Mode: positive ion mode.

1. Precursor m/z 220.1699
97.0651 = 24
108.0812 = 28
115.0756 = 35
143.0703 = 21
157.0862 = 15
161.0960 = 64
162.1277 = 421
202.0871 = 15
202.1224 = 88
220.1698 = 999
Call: Ion C14H22NO+, likely [M+H]+ of C14H21NO; structure open. It comes off at 213 s.
Peak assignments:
m/z 220.1698 C14H22NO+ (precursor)
m/z 162.1277 C11H16N+ loss of C3H6O
m/z 161.0960 C11H13O+ loss of C3H9N
m/z 108.0812 C7H10N+ loss of C7H12O
m/z 97.0651 C6H9O+ loss of C8H13N
Possible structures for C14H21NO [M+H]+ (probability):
0.18 CC(=O)CC(C)NC(C)Cc1ccccc1
0.82 not listed

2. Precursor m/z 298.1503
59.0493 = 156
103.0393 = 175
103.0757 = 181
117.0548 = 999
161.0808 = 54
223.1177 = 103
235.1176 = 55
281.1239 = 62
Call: Composition C11H24NO8+; not identified further. Class: Carboxylic acids and derivatives. It comes off at 196 s.
Peak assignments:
m/z 281.1239 C11H21O8+ loss of NH3
m/z 235.1176 C10H19O6+ loss of CH5NO2
m/z 223.1177 C9H19O6+ loss of C2H5NO2
m/z 161.0808 C7H13O4+ loss of C4H11NO4
m/z 117.0548 C5H9O3+ loss of C6H15NO5
m/z 103.0757 C5H11O2+ loss of C6H13NO6
m/z 103.0393 C4H7O3+ loss of C7H17NO5
m/z 59.0493 C3H7O+

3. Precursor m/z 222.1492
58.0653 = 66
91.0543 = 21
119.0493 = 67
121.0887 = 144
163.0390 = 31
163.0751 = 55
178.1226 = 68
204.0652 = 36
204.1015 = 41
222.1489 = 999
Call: Composition C13H20NO2+; not identified further. It comes off at 195 s.
Peak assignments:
m/z 222.1489 C13H20NO2+ (precursor)
m/z 178.1226 C11H16NO+ loss of C2H4O
m/z 163.0751 C10H11O2+ loss of C3H9N
m/z 121.0887 C8H11N+•
m/z 119.0493 C8H7O+ loss of C5H13NO
m/z 91.0543 C7H7+ loss of C6H13NO2
m/z 58.0653 C3H8N+ loss of C10H12O2

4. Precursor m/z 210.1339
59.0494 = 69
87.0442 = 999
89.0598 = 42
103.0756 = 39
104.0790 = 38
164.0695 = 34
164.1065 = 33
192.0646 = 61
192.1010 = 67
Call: Ion C8H20NO5+, likely [M+NH4]+ of C8H16O5; structure open. It comes off at 177 s.
Peak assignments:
m/z 89.0598 C4H9O2+ loss of C4H11NO3
m/z 87.0442 C4H7O2+ loss of C4H13NO3
m/z 59.0494 C3H7O+ loss of C5H13NO4
Possible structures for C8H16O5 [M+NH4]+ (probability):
0.28 2-[2-(2-hydroxyethoxy)ethoxy]ethyl acetate, CC(=O)OCCOCCOCCO
0.72 not listed

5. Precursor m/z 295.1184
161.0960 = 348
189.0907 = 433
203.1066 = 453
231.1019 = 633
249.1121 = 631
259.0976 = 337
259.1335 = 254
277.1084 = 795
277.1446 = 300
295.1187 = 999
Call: Composition C15H19O6+; not identified further. It comes off at 215 s.
Peak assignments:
m/z 295.1187 C15H19O6+ (precursor)
m/z 277.1084 C15H17O5+ loss of H2O
m/z 259.0976 C15H15O4+ loss of 2 H2O
m/z 249.1121 C14H17O4+ loss of CH2O2
m/z 231.1019 C14H15O3+ loss of CH2O2 + H2O
m/z 203.1066 C13H15O2+ loss of C2H4O4
m/z 189.0907 C12H13O2+ loss of C3H6O4
m/z 161.0960 C11H13O+ loss of C4H6O5

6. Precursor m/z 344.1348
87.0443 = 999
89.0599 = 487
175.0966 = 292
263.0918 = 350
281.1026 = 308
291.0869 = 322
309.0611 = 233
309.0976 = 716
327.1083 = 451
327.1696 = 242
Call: Composition C15H22NO8+; not identified further. It comes off at 171 s.
Peak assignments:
m/z 327.1083 C15H19O8+ loss of NH3
m/z 309.0976 C15H17O7+ loss of H2O + NH3
m/z 291.0869 C15H15O6+ loss of 2 H2O + NH3
m/z 281.1026 C14H17O6+ loss of CH5NO2
m/z 263.0918 C14H15O5+ loss of CH7NO3
m/z 175.0966 C8H15O4+ loss of C7H7NO4
m/z 89.0599 C4H9O2+
m/z 87.0443 C4H7O2+

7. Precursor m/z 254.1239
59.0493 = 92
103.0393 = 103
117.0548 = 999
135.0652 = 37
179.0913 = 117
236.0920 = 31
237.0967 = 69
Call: Ion C9H20NO7+, likely [M+NH4]+ of C9H16O7; structure open. Class: Carboxylic acids and derivatives. It comes off at 184 s.
Peak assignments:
m/z 237.0967 C9H17O7+ loss of NH3
m/z 179.0913 C7H15O5+ loss of C2H5NO2
m/z 117.0548 C5H9O3+ loss of C4H11NO4
m/z 103.0393 C4H7O3+ loss of C5H13NO4
m/z 59.0493 C3H7O+ loss of C6H13NO6

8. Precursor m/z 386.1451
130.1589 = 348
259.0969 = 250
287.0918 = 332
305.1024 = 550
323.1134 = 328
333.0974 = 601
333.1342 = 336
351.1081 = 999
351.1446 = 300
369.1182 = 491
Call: Composition C17H24NO9+; not identified further. It comes off at 185 s.
Peak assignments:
m/z 369.1182 C17H21O9+ loss of NH3
m/z 351.1081 C17H19O8+ loss of H2O + NH3
m/z 333.0974 C17H17O7+ loss of 2 H2O + NH3
m/z 323.1134 C16H19O7+ loss of CH5NO2
m/z 305.1024 C16H17O6+ loss of CH7NO3
m/z 287.0918 C16H15O5+ loss of CH9NO4
m/z 259.0969 C15H15O4+ loss of C2H9NO5

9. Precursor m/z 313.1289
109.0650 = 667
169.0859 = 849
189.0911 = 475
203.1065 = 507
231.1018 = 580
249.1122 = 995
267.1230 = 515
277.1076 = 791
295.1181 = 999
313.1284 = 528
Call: Composition C15H21O7+; not identified further. It comes off at 216 s.
Peak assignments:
m/z 313.1284 C15H21O7+ (precursor)
m/z 295.1181 C15H19O6+ loss of H2O
m/z 277.1076 C15H17O5+ loss of 2 H2O
m/z 267.1230 C14H19O5+ loss of CH2O2
m/z 249.1122 C14H17O4+ loss of CH2O2 + H2O
m/z 231.1018 C14H15O3+ loss of CH6O4
m/z 203.1065 C13H15O2+ loss of C2H6O5
m/z 189.0911 C12H13O2+ loss of C3H8O5
m/z 169.0859 C9H13O3+ loss of C6H8O4
m/z 109.0650 C7H9O+

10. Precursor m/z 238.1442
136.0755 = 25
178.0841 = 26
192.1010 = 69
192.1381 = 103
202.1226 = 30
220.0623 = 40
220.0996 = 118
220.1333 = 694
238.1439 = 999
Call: Ion C13H20NO3+, likely [M+H]+ of C13H19NO3; structure open. It comes off at 194 s.
Peak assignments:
m/z 238.1439 C13H20NO3+ (precursor)
m/z 220.1333 C13H18NO2+ loss of H2O
m/z 202.1226 C13H16NO+ loss of 2 H2O
m/z 192.1381 C12H18NO+ loss of CH2O2

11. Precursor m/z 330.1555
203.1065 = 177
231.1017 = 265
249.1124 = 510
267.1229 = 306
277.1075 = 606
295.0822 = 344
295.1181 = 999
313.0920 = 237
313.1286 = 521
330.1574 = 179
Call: Ion C15H24NO7+, likely [M+NH4]+ of C15H20O7; structure open. It comes off at 207 s.
Peak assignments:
m/z 330.1574 C15H24NO7+ (precursor)
m/z 313.1286 C15H21O7+ loss of NH3
m/z 295.1181 C15H19O6+ loss of H2O + NH3
m/z 277.1075 C15H17O5+ loss of 2 H2O + NH3
m/z 267.1229 C14H19O5+ loss of CH5NO2
m/z 249.1124 C14H17O4+ loss of CH7NO3
m/z 231.1017 C14H15O3+ loss of CH9NO4
m/z 203.1065 C13H15O2+ loss of C2H9NO5

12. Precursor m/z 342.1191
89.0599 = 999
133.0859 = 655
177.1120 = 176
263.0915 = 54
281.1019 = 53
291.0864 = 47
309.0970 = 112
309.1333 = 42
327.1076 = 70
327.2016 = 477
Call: Composition C15H20NO8+; not identified further. Another ion of the same compound would help confirm this. It comes off at 185 s.
Peak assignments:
m/z 281.1019 C14H17O6+ loss of CH3NO2
m/z 263.0915 C14H15O5+ loss of CH5NO3
m/z 133.0859 C6H13O3+
m/z 89.0599 C4H9O2+

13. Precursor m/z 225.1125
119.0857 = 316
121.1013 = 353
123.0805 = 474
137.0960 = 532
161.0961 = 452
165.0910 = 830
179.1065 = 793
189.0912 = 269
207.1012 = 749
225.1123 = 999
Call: Composition C12H17O4+; not identified further. It comes off at 222 s.
Peak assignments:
m/z 225.1123 C12H17O4+ (precursor)
m/z 207.1012 C12H15O3+ loss of H2O
m/z 189.0912 C12H13O2+ loss of 2 H2O
m/z 179.1065 C11H15O2+ loss of CH2O2
m/z 165.0910 C10H13O2+ loss of C2H4O2
m/z 161.0961 C11H13O+ loss of CH2O2 + H2O
m/z 137.0960 C9H13O+ loss of C3H4O3
m/z 123.0805 C8H11O+ loss of C4H6O3
m/z 121.1013 C9H13+ loss of C3H4O4
m/z 119.0857 C9H11+ loss of C3H6O4

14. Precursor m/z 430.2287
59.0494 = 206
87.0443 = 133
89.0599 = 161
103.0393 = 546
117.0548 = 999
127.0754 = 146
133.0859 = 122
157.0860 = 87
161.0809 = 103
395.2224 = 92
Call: Ion C17H36NO11+, likely [M+NH4]+ of C17H32O11; structure open. Class: Carboxylic acids and derivatives. It comes off at 221 s.
Peak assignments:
m/z 161.0809 C7H13O4+
m/z 157.0860 C8H13O3+
m/z 133.0859 C6H13O3+
m/z 127.0754 C7H11O2+
m/z 117.0548 C5H9O3+
m/z 103.0393 C4H7O3+
m/z 89.0599 C4H9O2+
m/z 87.0443 C4H7O2+
m/z 59.0494 C3H7O+
Possible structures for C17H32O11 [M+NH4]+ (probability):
0.44 COC(=O)COCCOCCOCCOCCOCCOCCOCC(=O)O
0.56 not listed

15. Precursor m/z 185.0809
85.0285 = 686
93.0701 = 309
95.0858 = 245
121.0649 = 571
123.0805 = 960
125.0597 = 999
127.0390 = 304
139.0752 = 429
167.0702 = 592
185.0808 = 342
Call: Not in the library, but it fragments like Hydroxyphenyllactic acid (O=C(O)C(O)Cc1ccc(O)cc1) offset by +2.0157 = +H2. 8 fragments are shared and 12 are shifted. That gives C9H12O4 ([M+H]+). Treat the relationship as a lead only. It comes off at 203 s.
Peak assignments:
m/z 185.0808 C9H13O4+ (precursor)
m/z 167.0702 C9H11O3+ loss of H2O
m/z 139.0752 C8H11O2+ loss of CH2O2
m/z 125.0597 C7H9O2+ loss of C2H4O2
m/z 123.0805 C8H11O+ loss of CH2O3
m/z 121.0649 C8H9O+ loss of CH2O2 + H2O
m/z 95.0858 C7H11+ loss of C2H2O4
m/z 93.0701 C7H9+ loss of C2H4O4
m/z 85.0285 C4H5O2+ loss of C5H8O2

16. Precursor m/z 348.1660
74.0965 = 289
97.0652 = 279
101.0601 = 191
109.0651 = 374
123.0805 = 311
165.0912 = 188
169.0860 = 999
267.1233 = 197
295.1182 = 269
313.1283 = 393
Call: Composition C15H26NO8+; not identified further. It comes off at 224 s.
Peak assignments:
m/z 313.1283 C15H21O7+ loss of H2O + NH3
m/z 295.1182 C15H19O6+ loss of 2 H2O + NH3
m/z 267.1233 C14H19O5+ loss of CH7NO3
m/z 169.0860 C9H13O3+ loss of C6H13NO5
m/z 165.0912 C10H13O2+ loss of C5H13NO6
m/z 123.0805 C8H11O+
m/z 109.0651 C7H9O+
m/z 101.0601 C5H9O2+
m/z 97.0652 C6H9O+

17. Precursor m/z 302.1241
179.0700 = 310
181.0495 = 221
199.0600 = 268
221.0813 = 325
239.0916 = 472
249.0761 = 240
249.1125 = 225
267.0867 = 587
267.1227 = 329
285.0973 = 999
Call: Tentative composition C13H20NO7+. It comes off at 193 s.
Peak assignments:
m/z 285.0973 C13H17O7+ loss of NH3
m/z 267.0867 C13H15O6+ loss of H2O + NH3
m/z 249.0761 C13H13O5+ loss of 2 H2O + NH3
m/z 239.0916 C12H15O5+ loss of CH5NO2
m/z 221.0813 C12H13O4+ loss of CH7NO3
m/z 199.0600 C9H11O5+ loss of C4H9NO2
m/z 181.0495 C9H9O4+ loss of C4H11NO3
m/z 179.0700 C10H11O3+ loss of C3H9NO4

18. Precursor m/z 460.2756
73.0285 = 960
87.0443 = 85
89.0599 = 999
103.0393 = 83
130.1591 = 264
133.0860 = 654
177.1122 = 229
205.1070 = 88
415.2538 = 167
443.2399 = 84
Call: Composition C19H42NO11+; not identified further. It comes off at 220 s.
Peak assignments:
m/z 415.2538 C18H39O10+ loss of CH3NO
m/z 205.1070 C9H17O5+
m/z 177.1122 C8H17O4+
m/z 133.0860 C6H13O3+
m/z 103.0393 C4H7O3+
m/z 89.0599 C4H9O2+
m/z 87.0443 C4H7O2+
m/z 73.0285 C3H5O2+

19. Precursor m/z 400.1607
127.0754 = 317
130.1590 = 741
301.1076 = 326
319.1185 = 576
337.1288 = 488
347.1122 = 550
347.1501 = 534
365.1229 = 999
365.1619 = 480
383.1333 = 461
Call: Composition C18H26NO9+; not identified further. It comes off at 218 s.
Peak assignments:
m/z 383.1333 C18H23O9+ loss of NH3
m/z 365.1229 C18H21O8+ loss of H2O + NH3
m/z 347.1122 C18H19O7+ loss of 2 H2O + NH3
m/z 337.1288 C17H21O7+ loss of CH5NO2
m/z 319.1185 C17H19O6+ loss of CH7NO3
m/z 301.1076 C17H17O5+ loss of CH9NO4
m/z 127.0754 C7H11O2+

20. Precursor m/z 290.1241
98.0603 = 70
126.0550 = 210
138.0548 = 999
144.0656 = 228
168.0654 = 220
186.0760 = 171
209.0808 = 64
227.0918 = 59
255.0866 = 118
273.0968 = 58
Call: Composition C12H20NO7+; not identified further. Class: Organooxygen compounds. It comes off at 175 s.
Peak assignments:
m/z 273.0968 C12H17O7+ loss of NH3
m/z 255.0866 C12H15O6+ loss of H2O + NH3
m/z 227.0918 C11H15O5+ loss of CH5NO2
m/z 209.0808 C11H13O4+ loss of CH7NO3
m/z 186.0760 C8H12NO4+ loss of C4H8O3
m/z 168.0654 C8H10NO3+ loss of C4H10O4
m/z 144.0656 C6H10NO3+ loss of C6H10O4
m/z 138.0548 C7H8NO2+ loss of C5H12O5
m/z 126.0550 C6H8NO2+ loss of C6H12O5
m/z 98.0603 C5H8NO+ loss of C7H12O6

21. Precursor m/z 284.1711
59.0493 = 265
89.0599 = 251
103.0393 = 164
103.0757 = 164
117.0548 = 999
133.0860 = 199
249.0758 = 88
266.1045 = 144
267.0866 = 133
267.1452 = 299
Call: Ion C11H26NO7+, likely [M+NH4]+ of C11H22O7; structure open. Class: Carboxylic acids and derivatives. It comes off at 193 s.
Peak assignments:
m/z 267.1452 C11H23O7+ loss of NH3
m/z 133.0860 C6H13O3+ loss of C5H13NO4
m/z 117.0548 C5H9O3+ loss of C6H17NO4
m/z 103.0757 C5H11O2+ loss of C6H15NO5
m/z 103.0393 C4H7O3+ loss of C7H19NO4
m/z 89.0599 C4H9O2+ loss of C7H17NO5
m/z 59.0493 C3H7O+

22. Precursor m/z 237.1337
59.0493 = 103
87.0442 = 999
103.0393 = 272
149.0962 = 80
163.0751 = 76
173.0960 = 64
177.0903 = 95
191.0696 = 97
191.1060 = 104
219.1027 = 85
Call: Ion C10H21O6+, likely [M+H]+ of C10H20O6; structure open. It comes off at 191 s.
Peak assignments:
m/z 103.0393 C4H7O3+ loss of C6H14O3
m/z 87.0442 C4H7O2+ loss of C6H14O4
m/z 59.0493 C3H7O+ loss of C7H14O5

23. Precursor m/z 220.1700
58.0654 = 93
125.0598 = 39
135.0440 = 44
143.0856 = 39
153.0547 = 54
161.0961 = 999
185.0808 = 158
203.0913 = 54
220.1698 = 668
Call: Composition C14H22NO+; not identified further. It comes off at 183 s.
Peak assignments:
m/z 220.1698 C14H22NO+ (precursor)
m/z 161.0961 C11H13O+ loss of C3H9N
m/z 58.0654 C3H8N+ loss of C11H14O

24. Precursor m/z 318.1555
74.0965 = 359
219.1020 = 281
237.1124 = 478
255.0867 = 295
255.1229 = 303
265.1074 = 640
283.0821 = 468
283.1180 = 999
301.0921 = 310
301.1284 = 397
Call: Composition C14H24NO7+; not identified further. It comes off at 203 s.
Peak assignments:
m/z 301.1284 C14H21O7+ loss of NH3
m/z 283.1180 C14H19O6+ loss of H2O + NH3
m/z 265.1074 C14H17O5+ loss of 2 H2O + NH3
m/z 255.1229 C13H19O5+ loss of CH5NO2
m/z 255.0867 C12H15O6+ loss of C2H9NO
m/z 237.1124 C13H17O4+ loss of CH7NO3
m/z 219.1020 C13H15O3+ loss of CH9NO4

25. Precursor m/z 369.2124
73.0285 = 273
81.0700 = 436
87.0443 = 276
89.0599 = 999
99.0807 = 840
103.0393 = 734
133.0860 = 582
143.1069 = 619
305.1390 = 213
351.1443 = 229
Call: Ion C16H33O9+, likely [M+H]+ of C16H32O9; structure open. It comes off at 223 s.
Peak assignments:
m/z 143.1069 C8H15O2+
m/z 133.0860 C6H13O3+
m/z 103.0393 C4H7O3+
m/z 99.0807 C6H11O+
m/z 89.0599 C4H9O2+
m/z 87.0443 C4H7O2+
m/z 81.0700 C6H9+
m/z 73.0285 C3H5O2+

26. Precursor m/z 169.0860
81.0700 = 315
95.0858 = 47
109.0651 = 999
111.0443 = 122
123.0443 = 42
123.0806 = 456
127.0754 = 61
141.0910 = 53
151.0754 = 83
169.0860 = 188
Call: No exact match. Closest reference: 3-hydroxy-4,6-nonadienoic acid, CCC=CC=CC(O)CC(=O)O ([M+H-H2O]+ 153.0910), shifted by +15.9949 (+O). (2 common, 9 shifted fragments) That gives C9H13O3+. The scaffold is a hypothesis. It comes off at 197 s.
Peak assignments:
m/z 169.0860 C9H13O3+ (precursor)
m/z 151.0754 C9H11O2+ loss of H2O
m/z 127.0754 C7H11O2+ loss of C2H2O
m/z 123.0806 C8H11O+ loss of CH2O2
m/z 123.0443 C7H7O2+ loss of C2H6O
m/z 111.0443 C6H7O2+ loss of C3H6O
m/z 109.0651 C7H9O+ loss of C2H4O2
m/z 81.0700 C6H9+ loss of C3H4O3

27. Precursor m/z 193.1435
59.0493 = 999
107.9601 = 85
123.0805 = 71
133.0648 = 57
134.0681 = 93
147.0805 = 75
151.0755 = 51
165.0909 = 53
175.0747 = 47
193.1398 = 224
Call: Ion C9H21O4+, likely [M+H]+ of C9H20O4; structure open. It comes off at 199 s.
Peak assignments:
m/z 123.0805 C8H11O+ loss of CH10O3
m/z 59.0493 C3H7O+ loss of C6H14O3
Possible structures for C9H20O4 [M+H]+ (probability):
0.33 2-[2-(2-hydroxypropoxy)propoxy]propan-1-ol, CC(O)COC(C)COC(C)CO
0.07 3-[3-(3-hydroxypropoxy)propoxy]propan-1-ol, OCCCOCCCOCCCO
0.60 not listed

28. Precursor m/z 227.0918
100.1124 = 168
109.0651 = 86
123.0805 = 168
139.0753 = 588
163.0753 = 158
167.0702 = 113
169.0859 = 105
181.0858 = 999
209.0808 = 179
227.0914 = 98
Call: Ion C11H15O5+, likely [M+H]+ of C11H14O5; structure open. It comes off at 199 s.
Peak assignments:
m/z 227.0914 C11H15O5+ (precursor)
m/z 209.0808 C11H13O4+ loss of H2O
m/z 181.0858 C10H13O3+ loss of CH2O2
m/z 169.0859 C9H13O3+ loss of C2H2O2
m/z 167.0702 C9H11O3+ loss of C2H4O2
m/z 163.0753 C10H11O2+ loss of CH2O2 + H2O
m/z 139.0753 C8H11O2+ loss of C3H4O3
m/z 123.0805 C8H11O+ loss of C3H4O4
m/z 109.0651 C7H9O+ loss of C4H6O4

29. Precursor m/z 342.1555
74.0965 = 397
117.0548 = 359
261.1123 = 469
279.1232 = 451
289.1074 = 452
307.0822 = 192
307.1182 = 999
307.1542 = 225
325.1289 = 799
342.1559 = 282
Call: Composition C16H24NO7+; not identified further. It comes off at 216 s.
Peak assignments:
m/z 342.1559 C16H24NO7+ (precursor)
m/z 325.1289 C16H21O7+ loss of NH3
m/z 307.1182 C16H19O6+ loss of H2O + NH3
m/z 289.1074 C16H17O5+ loss of 2 H2O + NH3
m/z 279.1232 C15H19O5+ loss of CH5NO2
m/z 261.1123 C15H17O4+ loss of CH7NO3
m/z 117.0548 C5H9O3+

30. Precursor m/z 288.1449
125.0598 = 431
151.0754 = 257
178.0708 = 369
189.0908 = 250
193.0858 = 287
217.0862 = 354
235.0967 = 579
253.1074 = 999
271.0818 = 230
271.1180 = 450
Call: Composition C13H22NO6+; not identified further. It comes off at 189 s.
Peak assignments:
m/z 271.1180 C13H19O6+ loss of NH3
m/z 253.1074 C13H17O5+ loss of H2O + NH3
m/z 235.0967 C13H15O4+ loss of 2 H2O + NH3
m/z 217.0862 C13H13O3+ loss of H9NO3
m/z 193.0858 C11H13O3+ loss of C2H9NO3
m/z 189.0908 C12H13O2+ loss of CH9NO4
m/z 178.0708 C6H12NO5+ loss of C7H10O
m/z 151.0754 C9H11O2+ loss of C4H11NO4
m/z 125.0598 C7H9O2+ loss of C6H13NO4

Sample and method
Species named by the depositors: Cyanobacteria
Mass spectrometer: Q Exactive
Study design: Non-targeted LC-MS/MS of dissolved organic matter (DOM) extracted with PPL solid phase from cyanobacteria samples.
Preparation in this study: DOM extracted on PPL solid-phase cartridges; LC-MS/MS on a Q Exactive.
Material: dissolved organic matter PPL extract
Extract: PPL solid phase extraction
Project: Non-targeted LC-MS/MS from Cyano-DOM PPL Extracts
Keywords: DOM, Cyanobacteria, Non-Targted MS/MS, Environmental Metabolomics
